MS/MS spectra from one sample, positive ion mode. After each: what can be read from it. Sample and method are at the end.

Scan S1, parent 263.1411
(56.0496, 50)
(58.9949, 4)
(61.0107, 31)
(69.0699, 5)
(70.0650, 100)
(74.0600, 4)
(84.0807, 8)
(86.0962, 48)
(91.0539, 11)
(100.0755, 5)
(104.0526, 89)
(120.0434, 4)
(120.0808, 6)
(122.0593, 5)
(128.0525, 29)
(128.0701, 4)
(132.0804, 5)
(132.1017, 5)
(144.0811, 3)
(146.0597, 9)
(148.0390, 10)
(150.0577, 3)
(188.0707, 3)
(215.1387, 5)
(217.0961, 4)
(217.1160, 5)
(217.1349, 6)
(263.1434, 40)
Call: Ion C11H23N2O3S+, likely [M+H]+ of C11H22N2O3S; structure open. Likely class: Carboxylic acids and derivatives. (p = 0.95). Retention 3.3 min.
Peaks: 263.1434 precursor; 215.1387 C10H19N2O3+ (loss of CH4S); 132.1017 C6H14NO2+; 132.0804 C9H10N+; 128.0701 C6H10NO2+; 128.0525 C6H10NS+; 122.0593 C7H8NO+; 120.0808 C8H10N+; 104.0526 C4H10NS+; 100.0755 C5H10NO+; 91.0539 C7H7+; 86.0962 C5H12N+; 84.0807 C5H10N+; 70.0650 C4H8N+; 69.0699 C5H9+; 61.0107 C2H5S+; 56.0496 C3H6N+
Candidates for C11H22N2O3S [M+H]+, with the chance of each: 42% methionylisoleucine, CCC(C)C(NC(=O)C(N)CCSC)C(=O)O; 58% none of these

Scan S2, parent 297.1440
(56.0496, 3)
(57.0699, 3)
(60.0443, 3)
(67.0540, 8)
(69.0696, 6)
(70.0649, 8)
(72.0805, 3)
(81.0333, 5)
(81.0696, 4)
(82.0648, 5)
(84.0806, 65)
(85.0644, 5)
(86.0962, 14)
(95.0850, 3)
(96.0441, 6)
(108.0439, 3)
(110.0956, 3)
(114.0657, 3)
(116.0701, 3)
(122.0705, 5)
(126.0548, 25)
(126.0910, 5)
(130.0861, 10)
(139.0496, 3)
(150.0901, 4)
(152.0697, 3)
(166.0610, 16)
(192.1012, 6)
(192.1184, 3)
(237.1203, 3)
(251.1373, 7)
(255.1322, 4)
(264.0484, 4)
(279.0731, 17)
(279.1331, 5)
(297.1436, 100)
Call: Ion C14H21N2O5+, likely [M+H]+ of C14H20N2O5; structure open. Likely class: Carboxylic acids and derivatives. (p = 0.90). Retention 3.3 min.
Peaks: 297.1436 precursor; 279.1331 C14H19N2O4+ (loss of H2O); 255.1322 C12H19N2O4+ (loss of C2H2O); 251.1373 C13H19N2O3+ (loss of CH2O2); 192.1012 C11H14NO2+; 152.0697 C8H10NO2+; 150.0901 C9H12NO+; 139.0496 C6H7N2O2+; 130.0861 C6H12NO2+; 126.0910 C7H12NO+; 126.0548 C6H8NO2+; 116.0701 C5H10NO2+; 110.0956 C7H12N+; 108.0439 C6H6NO+; 96.0441 C5H6NO+; 95.0850 C7H11+; 86.0962 C5H12N+; 85.0644 C5H9O+; 84.0806 C5H10N+; 82.0648 C5H8N+; 81.0696 C6H9+; 81.0333 C5H5O+; 72.0805 C4H10N+; 70.0649 C4H8N+; 69.0696 C5H9+; 67.0540 C5H7+; 60.0443 C2H6NO+; 57.0699 C4H9+; 56.0496 C3H6N+
Candidates for C14H20N2O5 [M+H]+, with the chance of each: 10% CC(=O)NC(CCCCn1ccc(=O)c(O)c1C)C(=O)O (in silico); 7% CC(=O)NC(CCCCn1cc(O)c(=O)cc1C)C(=O)O (in silico); 83% none of these

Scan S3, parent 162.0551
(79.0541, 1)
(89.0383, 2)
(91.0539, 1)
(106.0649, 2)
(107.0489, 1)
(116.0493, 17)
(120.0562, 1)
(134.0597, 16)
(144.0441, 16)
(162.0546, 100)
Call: Composition C9H8NO2+; not identified further. Likely class: Quinolines and derivatives. Possibly formed in the source. (p = 1.00). Retention 3.4 min.
Peaks: 162.0546 precursor; 144.0441 C9H6NO+ (loss of H2O); 134.0597 C8H8NO+ (loss of CO); 116.0493 C8H6N+ (loss of CH2O2); 107.0489 C7H7O+ (loss of C2HNO); 106.0649 C7H8N+ (loss of C2O2); 91.0539 C7H7+ (loss of C2HNO2); 89.0383 C7H5+ (loss of C2H3NO2)

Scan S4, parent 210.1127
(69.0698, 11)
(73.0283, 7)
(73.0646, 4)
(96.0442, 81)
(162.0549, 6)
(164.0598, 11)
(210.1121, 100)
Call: Tentative composition C11H16NO3+. (p = 0.76). Retention 3.4 min.
Peaks: 210.1121 precursor; 162.0549 C9H8NO2+ (loss of C2H8O); 96.0442 C5H6NO+; 73.0646 C4H9O+; 73.0283 C3H5O2+; 69.0698 C5H9+
Candidates for C11H15NO3 [M+H]+, with the chance of each: 14% 2-(3-hydroxypyridin-1-ium-1-yl)-4-methylpentanoate, CC(C)CC(C(=O)[O-])[n+]1cccc(O)c1; 86% none of these

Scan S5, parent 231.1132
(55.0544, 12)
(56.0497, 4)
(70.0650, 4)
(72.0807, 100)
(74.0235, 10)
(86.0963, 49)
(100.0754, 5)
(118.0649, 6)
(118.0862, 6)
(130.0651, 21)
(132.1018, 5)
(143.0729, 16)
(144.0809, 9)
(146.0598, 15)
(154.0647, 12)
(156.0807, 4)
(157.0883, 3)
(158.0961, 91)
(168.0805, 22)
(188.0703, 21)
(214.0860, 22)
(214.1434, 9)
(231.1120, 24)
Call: Composition C13H15N2O2+; not identified further. (p = 1.00). Retention 3.4 min.
Peaks: 231.1120 precursor; 214.0860 C13H12NO2+ (loss of NH3); 188.0703 C11H10NO2+ (loss of C2H5N); 168.0805 C12H10N+ (loss of CH5NO2); 158.0961 C11H12N+ (loss of C2H3NO2); 156.0807 C11H10N+ (loss of C2H5NO2); 154.0647 C11H8N+ (loss of C2H7NO2); 146.0598 C9H8NO+ (loss of C4H7NO); 144.0809 C10H10N+ (loss of C3H5NO2); 143.0729 C10H9N+•; 130.0651 C9H8N+; 118.0649 C8H8N+; 100.0754 C5H10NO+; 74.0235 C2H4NO2+; 72.0807 C4H10N+; 55.0544 C4H7+

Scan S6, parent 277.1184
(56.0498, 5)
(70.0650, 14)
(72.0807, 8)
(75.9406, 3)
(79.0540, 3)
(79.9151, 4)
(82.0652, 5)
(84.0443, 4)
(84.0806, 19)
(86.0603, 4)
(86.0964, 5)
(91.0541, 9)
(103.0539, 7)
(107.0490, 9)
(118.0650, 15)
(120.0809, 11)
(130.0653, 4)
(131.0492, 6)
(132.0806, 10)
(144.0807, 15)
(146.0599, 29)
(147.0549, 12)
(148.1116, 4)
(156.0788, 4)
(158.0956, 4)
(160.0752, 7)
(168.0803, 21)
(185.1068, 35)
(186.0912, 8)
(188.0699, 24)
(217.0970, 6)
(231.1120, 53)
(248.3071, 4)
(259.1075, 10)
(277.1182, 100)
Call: Ion C14H17N2O4+, likely [M+H]+ of C14H16N2O4; structure open. Likely class: Carboxylic acids and derivatives. (p = 0.92). Retention 3.4 min.
Peaks: 277.1182 precursor; 259.1075 C14H15N2O3+ (loss of H2O); 231.1120 C13H15N2O2+ (loss of CH2O2); 217.0970 C12H13N2O2+ (loss of C2H4O2); 188.0699 C11H10NO2+ (loss of C3H7NO2); 186.0912 C12H12NO+ (loss of C2H5NO3); 185.1068 C12H13N2+ (loss of C2H4O4); 168.0803 C12H10N+; 160.0752 C10H10NO+; 158.0956 C11H12N+; 148.1116 C10H14N+; 147.0549 C8H7N2O+; 146.0599 C9H8NO+; 144.0807 C10H10N+; 132.0806 C9H10N+; 131.0492 C9H7O+; 130.0653 C9H8N+; 120.0809 C8H10N+; 118.0650 C8H8N+; 107.0490 C7H7O+; 103.0539 C8H7+; 91.0541 C7H7+; 86.0964 C5H12N+; 86.0603 C4H8NO+; 84.0806 C5H10N+; 84.0443 C4H6NO+; 82.0652 C5H8N+; 79.0540 C6H7+; 72.0807 C4H10N+; 70.0650 C4H8N+; 56.0498 C3H6N+
Candidates for C14H16N2O4 [M+H]+, with the chance of each: 9% N#CCCC(NC(Cc1ccccc1)C(=O)O)C(=O)O (in silico); 4% 2-(1-carboxyethylamino)-3-(1H-indol-3-yl)propanoic acid, CC(NC(Cc1c[nH]c2ccccc12)C(=O)O)C(=O)O; 87% none of these

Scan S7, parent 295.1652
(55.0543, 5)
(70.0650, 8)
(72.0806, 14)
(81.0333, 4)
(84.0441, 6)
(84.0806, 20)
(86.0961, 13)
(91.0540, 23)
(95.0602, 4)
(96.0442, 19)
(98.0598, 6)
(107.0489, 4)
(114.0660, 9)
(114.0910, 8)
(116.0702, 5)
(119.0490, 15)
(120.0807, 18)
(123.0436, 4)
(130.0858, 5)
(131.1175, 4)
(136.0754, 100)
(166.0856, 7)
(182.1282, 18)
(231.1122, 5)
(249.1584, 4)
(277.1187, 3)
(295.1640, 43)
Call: Ion C15H23N2O4+, likely [M+H]+ of C15H22N2O4; structure open. (p = 0.96). Retention 3.4 min.
Peaks: 295.1640 precursor; 231.1122 C13H15N2O2+ (loss of C2H8O2); 166.0856 C9H12NO2+; 136.0754 C8H10NO+; 130.0858 C6H12NO2+; 120.0807 C8H10N+; 119.0490 C8H7O+; 116.0702 C5H10NO2+; 114.0910 C6H12NO+; 98.0598 C5H8NO+; 96.0442 C5H6NO+; 91.0540 C7H7+; 86.0961 C5H12N+; 84.0806 C5H10N+; 84.0441 C4H6NO+; 72.0806 C4H10N+; 70.0650 C4H8N+; 55.0543 C4H7+
Candidates for C15H22N2O4 [M+H]+, with the chance of each: 18% H-Tyr-Ile-OH, CCC(C)C(NC(=O)C(N)Cc1ccc(O)cc1)C(=O)O; 11% 2-(6-aminohexanoylamino)-3-(4-hydroxyphenyl)propanoic acid, NCCCCCC(=O)NC(Cc1ccc(O)cc1)C(=O)O; 5% H-Tyr-Leu-OH, CC(C)CC(NC(=O)C(N)Cc1ccc(O)cc1)C(=O)O; 3% H-Leu-Tyr-OH, CC(C)CC(N)C(=O)NC(Cc1ccc(O)cc1)C(=O)O; 63% none of these

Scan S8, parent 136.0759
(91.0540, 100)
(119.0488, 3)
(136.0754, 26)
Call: Composition C8H10NO+; not identified further. Likely class: Benzene and substituted derivatives. Possibly formed in the source. (p = 1.00). Retention 3.4 min.
Peaks: 136.0754 precursor; 91.0540 C7H7+ (loss of CH3NO)

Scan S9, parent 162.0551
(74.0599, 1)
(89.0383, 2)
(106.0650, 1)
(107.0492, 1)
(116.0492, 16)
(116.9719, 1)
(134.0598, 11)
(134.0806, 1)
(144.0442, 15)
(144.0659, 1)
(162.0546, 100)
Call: Composition C9H8NO2+; not identified further. (p = 1.00). Retention 3.4 min.
Peaks: 162.0546 precursor; 144.0442 C9H6NO+ (loss of H2O); 134.0598 C8H8NO+ (loss of CO); 116.0492 C8H6N+ (loss of CH2O2); 107.0492 C7H7O+ (loss of C2HNO); 106.0650 C7H8N+ (loss of C2O2); 89.0383 C7H5+ (loss of C2H3NO2)

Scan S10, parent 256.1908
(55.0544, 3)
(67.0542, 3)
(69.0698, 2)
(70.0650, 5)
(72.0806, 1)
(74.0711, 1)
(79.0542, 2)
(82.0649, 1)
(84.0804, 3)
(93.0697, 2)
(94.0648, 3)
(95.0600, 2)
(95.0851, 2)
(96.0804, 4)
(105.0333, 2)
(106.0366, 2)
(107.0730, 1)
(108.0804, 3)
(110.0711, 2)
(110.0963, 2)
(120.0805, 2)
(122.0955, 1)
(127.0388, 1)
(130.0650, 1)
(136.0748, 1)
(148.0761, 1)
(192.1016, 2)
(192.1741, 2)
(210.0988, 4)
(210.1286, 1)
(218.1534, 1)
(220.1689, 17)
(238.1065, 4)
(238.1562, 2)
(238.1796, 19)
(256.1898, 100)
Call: Composition C14H26NO3+; not identified further. (p = 1.00). Retention 3.4 min.
Peaks: 256.1898 precursor; 238.1796 C14H24NO2+ (loss of H2O); 220.1689 C14H22NO+ (loss of 2 H2O); 192.1741 C13H22N+ (loss of CH2O2 + H2O); 136.0748 C8H10NO+; 130.0650 C9H8N+; 127.0388 C6H7O3+; 122.0955 C8H12N+; 120.0805 C8H10N+; 110.0963 C7H12N+; 108.0804 C7H10N+; 105.0333 C7H5O+; 96.0804 C6H10N+; 95.0851 C7H11+; 94.0648 C6H8N+; 93.0697 C7H9+; 84.0804 C5H10N+; 82.0649 C5H8N+; 79.0542 C6H7+; 72.0806 C4H10N+; 70.0650 C4H8N+; 69.0698 C5H9+; 67.0542 C5H7+; 55.0544 C4H7+

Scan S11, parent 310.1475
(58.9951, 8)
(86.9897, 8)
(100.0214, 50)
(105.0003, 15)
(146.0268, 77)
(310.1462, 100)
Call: Formula C16H23NO3S ([M+H]+), rings plus double bonds: 6. No structure assigned. Retention 3.4 min.
Peaks: 310.1462 precursor; 146.0268 C5H8NO2S+; 105.0003 C3H5O2S+; 100.0214 C4H6NS+; 86.9897 C3H3OS+; 58.9951 C2H3S+

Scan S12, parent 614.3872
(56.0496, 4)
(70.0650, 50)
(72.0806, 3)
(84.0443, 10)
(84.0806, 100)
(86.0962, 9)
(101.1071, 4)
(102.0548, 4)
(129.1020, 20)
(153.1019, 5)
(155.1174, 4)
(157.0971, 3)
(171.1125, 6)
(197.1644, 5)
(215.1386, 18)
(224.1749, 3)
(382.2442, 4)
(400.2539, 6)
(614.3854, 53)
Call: Ion C28H52N7O8+, likely [M+H]+ of C28H51N7O8; structure open. (p = 0.98). Retention 3.4 min.
Peaks: 614.3854 precursor; 400.2539 C18H34N5O5+; 215.1386 C10H19N2O3+; 197.1644 C11H21N2O+; 171.1125 C8H15N2O2+; 153.1019 C8H13N2O+; 129.1020 C6H13N2O+; 102.0548 C4H8NO2+; 101.1071 C5H13N2+; 86.0962 C5H12N+; 84.0806 C5H10N+; 84.0443 C4H6NO+; 70.0650 C4H8N+

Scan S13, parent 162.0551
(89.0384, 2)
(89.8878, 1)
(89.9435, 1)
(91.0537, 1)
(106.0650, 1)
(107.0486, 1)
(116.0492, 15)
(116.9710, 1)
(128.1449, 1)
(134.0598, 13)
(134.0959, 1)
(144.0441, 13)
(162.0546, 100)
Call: Ion C9H8NO2+, likely [M+H]+ of C9H7NO2; structure open. (p = 0.96). Retention 3.5 min.
Peaks: 162.0546 precursor; 144.0441 C9H6NO+ (loss of H2O); 134.0598 C8H8NO+ (loss of CO); 116.0492 C8H6N+ (loss of CH2O2); 107.0486 C7H7O+ (loss of C2HNO); 106.0650 C7H8N+ (loss of C2O2); 91.0537 C7H7+ (loss of C2HNO2); 89.0384 C7H5+ (loss of C2H3NO2)
Candidates for C9H7NO2 [M+H]+, with the chance of each: 6% Quinoline-4,8-diol, Oc1ccnc2c(O)cccc12; 5% quinoline-2,6-diol, Oc1ccc2nc(O)ccc2c1; 4% 1,5-isoquinolinediol, O=c1[nH]ccc2c(O)cccc12; 4% 4,6-Dihydroxyquinoline, O=c1cc[nH]c2ccc(O)cc12; 81% none of these

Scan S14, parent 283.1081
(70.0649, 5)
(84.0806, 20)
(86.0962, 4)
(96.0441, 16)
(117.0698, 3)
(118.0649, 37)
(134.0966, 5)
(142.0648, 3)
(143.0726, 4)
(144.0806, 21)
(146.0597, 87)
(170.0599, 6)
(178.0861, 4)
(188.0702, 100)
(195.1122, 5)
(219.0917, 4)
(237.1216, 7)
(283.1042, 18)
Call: Composition C16H15N2O3+; not identified further. (p = 0.94). Retention 3.5 min.
Peaks: 283.1042 precursor; 188.0702 C11H10NO2+ (loss of C5H5NO); 178.0861 C10H12NO2+; 170.0599 C11H8NO+; 146.0597 C9H8NO+; 144.0806 C10H10N+; 118.0649 C8H8N+; 96.0441 C5H6NO+; 70.0649 C4H8N+
Candidates for C16H15N2O3 [M]+, with the chance of each: 23% O=C(O)C(Cc1c[nH]c2ccccc12)[n+]1cccc(O)c1 (in silico); 77% none of these

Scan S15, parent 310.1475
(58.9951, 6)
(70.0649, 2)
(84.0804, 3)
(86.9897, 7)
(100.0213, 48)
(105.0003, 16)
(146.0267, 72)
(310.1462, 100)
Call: Ion C16H24NO3S+; neutral C16H23NO3S, RDBE 6; structure open. Retention 3.5 min.
Peaks: 310.1462 precursor; 146.0267 C5H8NO2S+; 105.0003 C3H5O2S+; 100.0213 C4H6NS+; 86.9897 C3H3OS+; 58.9951 C2H3S+

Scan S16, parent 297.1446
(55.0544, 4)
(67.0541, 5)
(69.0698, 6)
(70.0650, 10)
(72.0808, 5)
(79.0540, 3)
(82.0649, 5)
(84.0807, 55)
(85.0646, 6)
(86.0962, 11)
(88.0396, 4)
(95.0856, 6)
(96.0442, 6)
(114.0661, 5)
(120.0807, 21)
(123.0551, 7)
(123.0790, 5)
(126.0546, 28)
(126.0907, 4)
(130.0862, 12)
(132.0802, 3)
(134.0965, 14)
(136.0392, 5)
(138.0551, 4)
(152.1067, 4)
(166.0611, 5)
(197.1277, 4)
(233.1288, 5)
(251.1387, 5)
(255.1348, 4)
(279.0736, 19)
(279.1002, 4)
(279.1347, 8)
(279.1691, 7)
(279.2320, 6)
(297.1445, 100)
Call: Ion C14H21N2O5+, likely [M+H]+ of C14H20N2O5; structure open. (p = 0.78). Retention 3.5 min.
Peaks: 297.1445 precursor; 279.1347 C14H19N2O4+ (loss of H2O); 251.1387 C13H19N2O3+ (loss of CH2O2); 233.1288 C13H17N2O2+ (loss of CH2O2 + H2O); 197.1277 C10H17N2O2+; 152.1067 C9H14NO+; 138.0551 C7H8NO2+; 136.0392 C7H6NO2+; 134.0965 C9H12N+; 132.0802 C9H10N+; 130.0862 C6H12NO2+; 126.0907 C7H12NO+; 126.0546 C6H8NO2+; 123.0551 C6H7N2O+; 120.0807 C8H10N+; 96.0442 C5H6NO+; 95.0856 C7H11+; 88.0396 C3H6NO2+; 86.0962 C5H12N+; 85.0646 C5H9O+; 84.0807 C5H10N+; 82.0649 C5H8N+; 79.0540 C6H7+; 72.0808 C4H10N+; 70.0650 C4H8N+; 69.0698 C5H9+; 67.0541 C5H7+; 55.0544 C4H7+

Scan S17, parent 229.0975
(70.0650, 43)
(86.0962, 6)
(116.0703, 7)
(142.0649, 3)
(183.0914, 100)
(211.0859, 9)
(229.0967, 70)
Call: Tentative composition C13H13N2O2+. (p = 0.76). Retention 3.5 min.
Peaks: 229.0967 precursor; 211.0859 C13H11N2O+ (loss of H2O); 183.0914 C12H11N2+ (loss of CH2O2); 70.0650 C4H8N+
Candidates for C13H12N2O2 [M+H]+, with the chance of each: 32% CC1=NC(C(=O)O)Cc2c1[nH]c1ccccc21; 68% none of these

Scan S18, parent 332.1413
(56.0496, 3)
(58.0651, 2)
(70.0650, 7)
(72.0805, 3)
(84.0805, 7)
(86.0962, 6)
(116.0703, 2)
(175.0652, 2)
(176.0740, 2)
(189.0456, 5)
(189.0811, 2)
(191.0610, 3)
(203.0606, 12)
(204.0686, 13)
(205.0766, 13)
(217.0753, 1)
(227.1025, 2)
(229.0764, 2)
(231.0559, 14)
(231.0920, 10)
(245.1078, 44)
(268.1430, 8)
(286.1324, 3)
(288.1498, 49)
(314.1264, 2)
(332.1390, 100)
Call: Ion C17H19FN3O3+, likely [M+H]+ of C17H18FN3O3; structure open. Likely class: Quinolines and derivatives. (p = 0.97). Retention 3.5 min.
Peaks: 332.1390 precursor; 288.1498 C16H19FN3O+ (loss of CO2); 268.1430 C16H18N3O+ (loss of CHFO2); 231.0559 C12H8FN2O2+; 205.0766 C11H10FN2O+; 191.0610 C10H8FN2O+; 189.0456 C10H6FN2O+; 86.0962 C5H12N+; 84.0805 C5H10N+; 72.0805 C4H10N+; 70.0650 C4H8N+; 56.0496 C3H6N+

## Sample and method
Organism: Mus musculus
Mass spectrometer: Q Exactive
Method: Q Exactive
Strain: C57BL/6J
Material: feces
Project: Hyperglycemic Gut Antibiotic Resilience
Tags: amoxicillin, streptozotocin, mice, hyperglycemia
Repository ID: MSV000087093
